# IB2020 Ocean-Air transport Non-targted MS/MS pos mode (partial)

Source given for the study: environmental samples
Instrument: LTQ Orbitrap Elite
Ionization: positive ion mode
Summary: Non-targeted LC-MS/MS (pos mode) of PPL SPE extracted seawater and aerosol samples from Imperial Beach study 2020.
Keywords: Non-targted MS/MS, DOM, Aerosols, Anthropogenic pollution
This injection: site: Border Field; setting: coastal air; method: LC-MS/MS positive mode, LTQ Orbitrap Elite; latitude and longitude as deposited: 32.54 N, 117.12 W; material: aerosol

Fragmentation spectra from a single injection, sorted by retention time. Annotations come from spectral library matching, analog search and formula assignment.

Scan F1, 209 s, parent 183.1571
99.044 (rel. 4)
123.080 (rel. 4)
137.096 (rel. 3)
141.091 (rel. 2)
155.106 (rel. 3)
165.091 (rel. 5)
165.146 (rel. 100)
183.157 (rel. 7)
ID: Not annotated.

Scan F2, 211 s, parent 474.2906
87.007 (rel. 2)
87.044 (rel. 20) = C4H7O2+
89.059 (rel. 58) = C4H9O2+
92.116 (rel. 3)
103.039 (rel. 100) = C4H7O3+
103.076 (rel. 4)
107.070 (rel. 10) = C4H11O3+
115.906 (rel. 2)
121.050 (rel. 3)
121.086 (rel. 5) = C5H13O3+
124.093 (rel. 2)
131.070 (rel. 21) = C6H11O3+
133.086 (rel. 84) = C6H13O3+
142.162 (rel. 2)
147.065 (rel. 20) = C6H11O4+
163.097 (rel. 8) = C7H15O4+
175.097 (rel. 13) = C8H15O4+
177.112 (rel. 21) = C8H17O4+
191.092 (rel. 5) = C8H15O5+
207.122 (rel. 8) = C9H19O5+
221.139 (rel. 5)
235.117 (rel. 9) = C10H19O6+
248.816 (rel. 2)
259.061 (rel. 2)
273.063 (rel. 3)
429.234 (rel. 5)
ID: Likely formula C20H40O11 ([M+NH4]+, ion C20H44NO11+). Confidence 0.98.
Structure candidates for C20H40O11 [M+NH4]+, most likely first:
  CCOC(=O)COCCOCCOCCOCCOCCOCCOCCOCCO (in silico) 19%
  other 81%

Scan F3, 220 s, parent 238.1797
80.049 (rel. 6) = C5H6N+
94.065 (rel. 12) = C6H8N+
112.075 (rel. 6) = C6H10NO+
119.086 (rel. 1)
121.100 (rel. 2)
135.117 (rel. 2)
139.111 (rel. 2)
143.086 (rel. 2)
161.096 (rel. 1)
162.127 (rel. 4) = C11H16N+ loss of C3H8O2
178.123 (rel. 1)
180.138 (rel. 14) = C11H18NO+ loss of C3H6O
192.110 (rel. 2)
202.158 (rel. 4) = C14H20N+ loss of 2 H2O
203.144 (rel. 2)
220.104 (rel. 2)
220.138 (rel. 5)
220.169 (rel. 69) = C14H22NO+ loss of H2O
238.179 (rel. 100) = C14H24NO2+ precursor
ID: Ion formula C14H24NO2+; adduct and structure open. Confidence 0.92.

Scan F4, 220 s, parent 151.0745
67.054 (rel. 1) = C5H7+ loss of C4H4O2
81.033 (rel. 1) = C5H5O+ loss of C4H6O
81.069 (rel. 1) = C6H9+ loss of C3H2O2
91.054 (rel. 2) = C7H7+ loss of C2H4O2
92.057 (rel. 6)
93.069 (rel. 1)
95.049 (rel. 2) = C6H7O+ loss of C3H4O
95.085 (rel. 4) = C7H11+ loss of C2O2
103.053 (rel. 2) = C8H7+ loss of CH4O2
105.069 (rel. 5) = C8H9+ loss of CH2O2
107.085 (rel. 2) = C8H11+ loss of CO2
109.028 (rel. 1)
109.064 (rel. 6) = C7H9O+ loss of C2H2O
109.100 (rel. 1)
116.965 (rel. 1)
117.965 (rel. 1)
120.089 (rel. 3)
123.044 (rel. 2) = C7H7O2+ loss of C2H4
123.080 (rel. 21) = C8H11O+ loss of CO
127.053 (rel. 2)
128.019 (rel. 1)
131.048 (rel. 1)
133.064 (rel. 11) = C9H9O+ loss of H2O
133.100 (rel. 1)
140.981 (rel. 1)
141.090 (rel. 1)
145.064 (rel. 4)
151.075 (rel. 100) = C9H11O2+ precursor
ID: Ion formula C9H11O2+; adduct and structure open. Confidence 1.00.

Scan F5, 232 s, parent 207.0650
119.049 (rel. 10) = C8H7O+ loss of C3H4O3
147.080 (rel. 1)
161.059 (rel. 3) = C10H9O2+ loss of CH2O2
161.096 (rel. 1)
165.091 (rel. 1)
179.070 (rel. 1) = C10H11O3+ loss of CO
179.106 (rel. 5)
189.090 (rel. 1)
207.065 (rel. 100) = C11H11O4+ precursor
ID: Ion formula C11H11O4+; adduct and structure open. Confidence 1.00.

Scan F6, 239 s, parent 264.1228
193.073 (rel. 2)
194.081 (rel. 29) = C10H12NO3+ loss of C4H6O
232.169 (rel. 1)
246.039 (rel. 1)
246.112 (rel. 22) = C14H16NO3+ loss of H2O
246.149 (rel. 1)
246.185 (rel. 1)
264.122 (rel. 100) = C14H18NO4+ precursor
ID: Likely formula C14H17NO4 ([M+H]+, ion C14H18NO4+). Confidence 0.91.
Structure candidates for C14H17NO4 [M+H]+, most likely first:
  N-(7-acetyl-2,3-dihydro-1,4-benzodioxin-6-yl)butanamide, CCCC(=O)Nc1cc2c(cc1C(C)=O)OCCO2 11%
  other 89%

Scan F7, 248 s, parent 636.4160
87.044 (rel. 14) = C4H7O2+
89.059 (rel. 96) = C4H9O2+
107.070 (rel. 9) = C4H11O3+
117.091 (rel. 2)
131.070 (rel. 6) = C6H11O3+
133.086 (rel. 100) = C6H13O3+
151.096 (rel. 2)
175.097 (rel. 3)
177.112 (rel. 24) = C8H17O4+
221.138 (rel. 3)
ID: Likely formula C28H58O14 ([M+NH4]+, ion C28H62NO14+). Class: Organooxygen compounds. Confidence 0.94.
Structure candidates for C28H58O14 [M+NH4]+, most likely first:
  CCOCCOCCOCCOCCOCCOCCOCCOCCOCCOCCOCCOCCOCCO 19%
  OCCOCCOCCOCCOCCOCCOCCCCOCCOCCOCCOCCOCCOCCO (in silico) 13%
  other 68%

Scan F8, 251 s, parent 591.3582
87.044 (rel. 14) = C4H7O2+
89.059 (rel. 100) = C4H9O2+
107.070 (rel. 8)
117.091 (rel. 2) = C6H13O2+
130.086 (rel. 2)
131.070 (rel. 4) = C6H11O3+
133.086 (rel. 78) = C6H13O3+
175.097 (rel. 2) = C8H15O4+
177.112 (rel. 12) = C8H17O4+
ID: C26H54O14, [M+H]+: HO-PEG13-OH or an isomer (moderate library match). OCCOCCOCCOCCOCCOCCOCCOCCOCCOCCOCCOCCOCCO

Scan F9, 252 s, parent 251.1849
59.047 (rel. 32)
59.050 (rel. 100) = C3H7O+
99.081 (rel. 7) = C6H11O+
117.091 (rel. 59) = C6H13O2+
123.081 (rel. 5) = C8H11O+
137.060 (rel. 5)
145.101 (rel. 5)
147.080 (rel. 6)
149.060 (rel. 6)
149.096 (rel. 6) = C10H13O+
163.075 (rel. 6)
163.112 (rel. 7)
173.096 (rel. 6)
187.111 (rel. 9)
191.071 (rel. 8)
191.106 (rel. 18)
193.085 (rel. 11)
205.086 (rel. 14)
205.122 (rel. 27)
209.118 (rel. 5)
215.107 (rel. 12)
223.097 (rel. 5)
223.134 (rel. 7)
233.044 (rel. 7)
233.081 (rel. 9)
233.116 (rel. 36)
233.153 (rel. 6)
251.183 (rel. 11) = C12H27O5+ precursor
ID: Likely formula C12H26O5 ([M+H]+, ion C12H27O5+). Confidence 0.94.
Structure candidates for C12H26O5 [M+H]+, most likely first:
  Tetrapropylene glycol, CC(O)COC(C)COC(C)COC(C)CO 20%
  CC(O)COCC(C)OC(C)COCC(C)O 5%
  CC(O)COC(C)COCC(C)OCC(C)O 4%
  1-[2-[2-(2-hydroxypropoxy)propoxy]propoxy]propan-2-ol, CC(O)COCC(C)OCC(C)OCC(C)O 4%
  other 67%

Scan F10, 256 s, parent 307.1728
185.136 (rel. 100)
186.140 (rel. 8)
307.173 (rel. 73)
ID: Unassigned.

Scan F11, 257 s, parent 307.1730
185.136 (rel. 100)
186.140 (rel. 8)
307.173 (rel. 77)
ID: Not annotated.

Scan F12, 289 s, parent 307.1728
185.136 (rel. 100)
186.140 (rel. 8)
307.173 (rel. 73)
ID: No confident match or formula.

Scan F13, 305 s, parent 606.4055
59.047 (rel. 4)
72.973 (rel. 4)
87.044 (rel. 13) = C4H7O2+
89.059 (rel. 92) = C4H9O2+
96.080 (rel. 4)
100.909 (rel. 4)
104.073 (rel. 5)
107.070 (rel. 14) = C4H11O3+
107.871 (rel. 4)
117.091 (rel. 13) = C6H13O2+
131.070 (rel. 6) = C6H11O3+
133.085 (rel. 100) = C6H13O3+
147.102 (rel. 6) = C7H15O3+
158.819 (rel. 5)
177.112 (rel. 20) = C8H17O4+
191.127 (rel. 8) = C9H19O4+
196.022 (rel. 4)
207.012 (rel. 4)
210.824 (rel. 5)
218.919 (rel. 4)
237.019 (rel. 5)
290.103 (rel. 4)
366.785 (rel. 5)
423.197 (rel. 11)
497.898 (rel. 5)
ID: Likely formula C27H56O13 ([M+NH4]+, ion C27H60NO13+). Class: Organooxygen compounds. Confidence 0.95.

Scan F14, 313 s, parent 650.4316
59.049 (rel. 9) = C3H7O+
87.044 (rel. 15) = C4H7O2+
89.059 (rel. 95) = C4H9O2+
101.059 (rel. 4)
103.075 (rel. 6) = C5H11O2+
107.070 (rel. 7) = C4H11O3+
117.091 (rel. 10) = C6H13O2+
129.090 (rel. 3)
130.086 (rel. 3)
131.070 (rel. 5) = C6H11O3+
133.086 (rel. 100) = C6H13O3+
147.101 (rel. 8) = C7H15O3+
151.096 (rel. 3)
175.096 (rel. 3)
177.112 (rel. 19) = C8H17O4+
191.128 (rel. 3)
ID: Likely formula C29H60O14 ([M+NH4]+, ion C29H64NO14+). Class: Organooxygen compounds. Confidence 0.92.

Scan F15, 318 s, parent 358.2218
88.039 (rel. 28) = C3H6NO2+
107.085 (rel. 1) = C8H11+
127.075 (rel. 1) = C7H11O2+
135.080 (rel. 1) = C9H11O+
137.060 (rel. 1) = C8H9O2+
143.070 (rel. 4) = C7H11O3+
151.111 (rel. 1)
153.091 (rel. 6) = C9H13O2+
155.071 (rel. 1)
157.085 (rel. 1)
173.081 (rel. 6) = C8H13O4+
175.148 (rel. 2) = C13H19+
197.117 (rel. 2) = C11H17O3+
235.169 (rel. 8) = C15H23O2+
253.179 (rel. 4) = C15H25O3+
269.153 (rel. 1)
271.190 (rel. 3) = C15H27O4+ loss of C3H5NO2
278.211 (rel. 2) = C17H28NO2+ loss of CH4O4
280.191 (rel. 3) = C16H26NO3+ loss of C2H6O3
287.164 (rel. 2) = C18H23O3+ loss of H9NO3
296.221 (rel. 5) = C17H30NO3+ loss of CH2O3
298.200 (rel. 3) = C16H28NO4+ loss of C2H4O2
305.174 (rel. 3) = C18H25O4+ loss of 2 H2O + NH3
314.232 (rel. 3) = C17H32NO4+ loss of CO2
322.200 (rel. 4) = C18H28NO4+ loss of 2 H2O
323.184 (rel. 2) = C18H27O5+ loss of H2O + NH3
340.211 (rel. 17) = C18H30NO5+ loss of H2O
358.222 (rel. 100) = C18H32NO6+ precursor
ID: Likely formula C18H31NO6 ([M+H]+, ion C18H32NO6+). Confidence 0.76.

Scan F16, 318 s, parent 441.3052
57.031 (rel. 6)
57.034 (rel. 33) = C3H5O+
59.046 (rel. 6)
59.049 (rel. 46) = C3H7O+
69.070 (rel. 6) = C5H9+
73.028 (rel. 23) = C3H5O2+
73.064 (rel. 5) = C4H9O+
75.044 (rel. 65) = C3H7O2+
85.065 (rel. 3)
91.038 (rel. 10) = C3H7O3+
97.064 (rel. 19) = C6H9O+
99.080 (rel. 21) = C6H11O+
113.059 (rel. 27) = C6H9O2+
115.075 (rel. 84) = C6H11O2+
117.091 (rel. 47) = C6H13O2+
131.070 (rel. 4) = C6H11O3+
133.086 (rel. 100) = C6H13O3+
173.117 (rel. 47) = C9H17O3+
175.133 (rel. 5) = C9H19O3+
191.127 (rel. 27) = C9H19O4+
249.169 (rel. 7) = C12H25O5+
307.213 (rel. 3)
ID: Likely formula C21H44O9 ([M+H]+, ion C21H45O9+). Confidence 0.98.
Structure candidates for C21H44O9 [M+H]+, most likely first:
  CC(O)COC(C)COCC(COCC(C)OCC(C)O)OCC(C)OCC(C)O 11%
  CC(CO)OCC(C)OCC(C)OCC(C)OCC(C)OCC(C)OCC(O)CO 4%
  other 85%

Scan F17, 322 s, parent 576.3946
59.050 (rel. 9) = C3H7O+
73.028 (rel. 2)
87.044 (rel. 12) = C4H7O2+
89.059 (rel. 100) = C4H9O2+
101.059 (rel. 8) = C5H9O2+
103.038 (rel. 4)
103.075 (rel. 21) = C5H11O2+
107.070 (rel. 10) = C4H11O3+
117.091 (rel. 5) = C6H13O2+
129.090 (rel. 3)
130.085 (rel. 2)
131.070 (rel. 6) = C6H11O3+
133.086 (rel. 93) = C6H13O3+
145.085 (rel. 2)
147.101 (rel. 22) = C7H15O3+
151.095 (rel. 3)
158.116 (rel. 2)
161.116 (rel. 2)
175.095 (rel. 2)
177.112 (rel. 16) = C8H17O4+
191.128 (rel. 10) = C9H19O4+
205.142 (rel. 2)
ID: Likely formula C26H54O12 ([M+NH4]+, ion C26H58NO12+). Class: Organooxygen compounds. Confidence 0.96.
Structure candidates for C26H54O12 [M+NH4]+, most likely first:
  COCCOCCOCCOCCOCCOCCOCCOCCOCCOCCOCCOC(C)C 21%
  CCCOCCOCCOCCOCCOCCOCCOCCOCCOCCOCCOCCOC 9%
  CCCOCCOCCOCCOCC(COCCOCCOCCOC)OCCOCCOCCOC 4%
  other 66%

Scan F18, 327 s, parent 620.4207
59.050 (rel. 5) = C3H7O+
87.044 (rel. 13) = C4H7O2+
89.059 (rel. 100) = C4H9O2+
101.059 (rel. 9) = C5H9O2+
103.075 (rel. 19) = C5H11O2+
107.070 (rel. 9) = C4H11O3+
117.091 (rel. 2)
129.091 (rel. 5) = C7H13O2+
130.087 (rel. 3)
131.070 (rel. 6) = C6H11O3+
133.086 (rel. 95) = C6H13O3+
145.086 (rel. 2)
147.101 (rel. 23) = C7H15O3+
149.118 (rel. 3)
151.097 (rel. 2)
161.117 (rel. 2)
177.112 (rel. 16) = C8H17O4+
191.127 (rel. 8) = C9H19O4+
205.144 (rel. 2)
437.213 (rel. 8)
ID: Likely formula C28H58O13 ([M+NH4]+, ion C28H62NO13+). Class: Organooxygen compounds. Confidence 0.96.

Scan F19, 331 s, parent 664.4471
59.047 (rel. 2)
59.050 (rel. 7) = C3H7O+
87.044 (rel. 17) = C4H7O2+
87.080 (rel. 2)
89.059 (rel. 100) = C4H9O2+
101.059 (rel. 11) = C5H9O2+
103.075 (rel. 22) = C5H11O2+
107.070 (rel. 9) = C4H11O3+
117.091 (rel. 2)
129.091 (rel. 5) = C7H13O2+
130.086 (rel. 3)
131.071 (rel. 7) = C6H11O3+
133.086 (rel. 96) = C6H13O3+
145.086 (rel. 2)
147.101 (rel. 27) = C7H15O3+
149.118 (rel. 2)
151.097 (rel. 2)
156.102 (rel. 3)
161.118 (rel. 3)
173.117 (rel. 2)
175.096 (rel. 2)
177.112 (rel. 15) = C8H17O4+
191.127 (rel. 9) = C9H19O4+
ID: Likely formula C30H62O14 ([M+NH4]+, ion C30H66NO14+). Class: Organooxygen compounds. Confidence 0.96.

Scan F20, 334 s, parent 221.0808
109.064 (rel. 1) = C7H9O+
119.049 (rel. 24) = C8H7O+
119.085 (rel. 2) = C9H11+
133.101 (rel. 2) = C10H13+ loss of C2O4
137.059 (rel. 2) = C8H9O2+ loss of C4H4O2
147.080 (rel. 2) = C10H11O+ loss of C2H2O3
149.060 (rel. 6) = C9H9O2+ loss of C3H4O2
151.075 (rel. 2) = C9H11O2+ loss of C3H2O2
161.060 (rel. 8) = C10H9O2+ loss of C2H4O2
161.096 (rel. 6)
161.132 (rel. 4)
163.074 (rel. 2) = C10H11O2+ loss of C2H2O2
165.091 (rel. 2) = C10H13O2+ loss of C2O2
175.112 (rel. 4)
179.070 (rel. 3) = C10H11O3+ loss of C2H2O
179.106 (rel. 4)
185.132 (rel. 2)
187.053 (rel. 2)
193.085 (rel. 2) = C11H13O3+ loss of CO
193.123 (rel. 2)
197.038 (rel. 2)
201.033 (rel. 3)
203.072 (rel. 2)
203.106 (rel. 7)
203.142 (rel. 5)
211.055 (rel. 2)
215.048 (rel. 4)
221.080 (rel. 100) = C12H13O4+ precursor
ID: Ion formula C12H13O4+; adduct and structure open. Confidence 1.00.
